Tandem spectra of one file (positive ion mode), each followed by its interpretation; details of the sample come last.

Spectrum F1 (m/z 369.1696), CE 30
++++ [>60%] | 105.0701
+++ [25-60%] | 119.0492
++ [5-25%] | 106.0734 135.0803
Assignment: Best ion formula, uncertain: C22H25O5+. RT 2.9 min.
Peak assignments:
  105.0701: C8H9+
  119.0492: C8H7O+
  135.0803: C9H11O+

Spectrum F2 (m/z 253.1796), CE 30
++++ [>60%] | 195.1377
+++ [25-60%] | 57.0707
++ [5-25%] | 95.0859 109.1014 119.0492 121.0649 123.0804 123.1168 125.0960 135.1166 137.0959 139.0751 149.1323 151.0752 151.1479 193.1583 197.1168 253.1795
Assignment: Ion C15H25O3+, likely [M+H]+ of C15H24O3; structure open. RT 3.0 min.
Peak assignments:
  57.0707: C4H9+
  95.0859: C7H11+
  109.1014: C8H13+
  119.0492: C8H7O+
  121.0649: C8H9O+
  123.0804: C8H11O+
  125.0960: C8H13O+
  135.1166: C10H15+
  137.0959: C9H13O+
  139.0751: C8H11O2+
  149.1323: C11H17+
  151.0752: C9H11O2+
  151.1479: C11H19+
  193.1583: C13H21O+ (C2H4O2 lost)
  195.1377: C12H19O2+ (C3H6O lost)
  197.1168: C11H17O3+ (C4H8 lost)
  253.1795: C15H25O3+ precursor

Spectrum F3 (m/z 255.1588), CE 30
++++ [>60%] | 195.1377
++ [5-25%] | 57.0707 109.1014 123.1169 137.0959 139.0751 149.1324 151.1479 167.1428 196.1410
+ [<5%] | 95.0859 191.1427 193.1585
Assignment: Ion C14H23O4+, likely [M+H]+ of C14H22O4; structure open. RT 3.0 min.
Peak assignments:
  57.0707: C4H9+
  95.0859: C7H11+
  109.1014: C8H13+
  137.0959: C9H13O+
  139.0751: C8H11O2+
  149.1324: C11H17+
  151.1479: C11H19+
  167.1428: C11H19O+ (C3H4O3 lost)
  191.1427: C13H19O+ (CH2O2 + H2O lost)
  193.1585: C13H21O+ (CH2O3 lost)
  195.1377: C12H19O2+ (C2H4O2 lost)

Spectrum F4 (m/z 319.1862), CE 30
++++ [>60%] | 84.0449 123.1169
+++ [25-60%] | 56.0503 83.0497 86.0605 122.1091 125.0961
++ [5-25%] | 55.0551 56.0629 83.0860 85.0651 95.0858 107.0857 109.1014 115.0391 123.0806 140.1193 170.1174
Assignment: Composition C14H27N2O6+; not identified further. This ion alone may not settle the call. RT 2.9 min.
Peak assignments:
  55.0551: C4H7+
  56.0503: C3H6N+
  83.0497: C5H7O+
  83.0860: C6H11+
  84.0449: C4H6NO+
  85.0651: C5H9O+
  86.0605: C4H8NO+
  95.0858: C7H11+
  107.0857: C8H11+
  109.1014: C8H13+
  115.0391: C5H7O3+
  123.0806: C8H11O+
  125.0961: C8H13O+
  170.1174: C9H16NO2+

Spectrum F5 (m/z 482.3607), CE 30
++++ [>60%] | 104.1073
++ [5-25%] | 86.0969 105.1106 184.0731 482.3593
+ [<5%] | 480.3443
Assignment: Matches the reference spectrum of LPC O-16:0: C24H52NO6P, ion [M+H]+. Branching and the place of the chain on the backbone are not determined. Compound class: ether lysophosphatidylcholine. RT 2.9 min.
Peak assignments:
  86.0969: C5H12N+
  104.1073: C5H14NO+
  184.0731: C5H15NO4P+
  482.3593: C24H53NO6P+ precursor

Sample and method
Source: Cricetulus griseus
MS platform: Thermo Q Exactive Orbitrap
Study design: Lipidomics of Golgi membrane from Chinese hamster ovary cells to detect short acyl chain phosphatidylcholines. The finding suggests how short phosphatidic acid and diacylglycerol could be generated for COPI vesicle fission. Only one run is present, so there is no comparison.
Sample: material: Golgi membrane from CHO cells; extract: acidified chloroform/methanol (1:2); Golgi membrane sample; chromatography: Reversed phase; ACQUITY BEH C8 column (2.1 × 100 mm, 1.7 µm)
Dataset: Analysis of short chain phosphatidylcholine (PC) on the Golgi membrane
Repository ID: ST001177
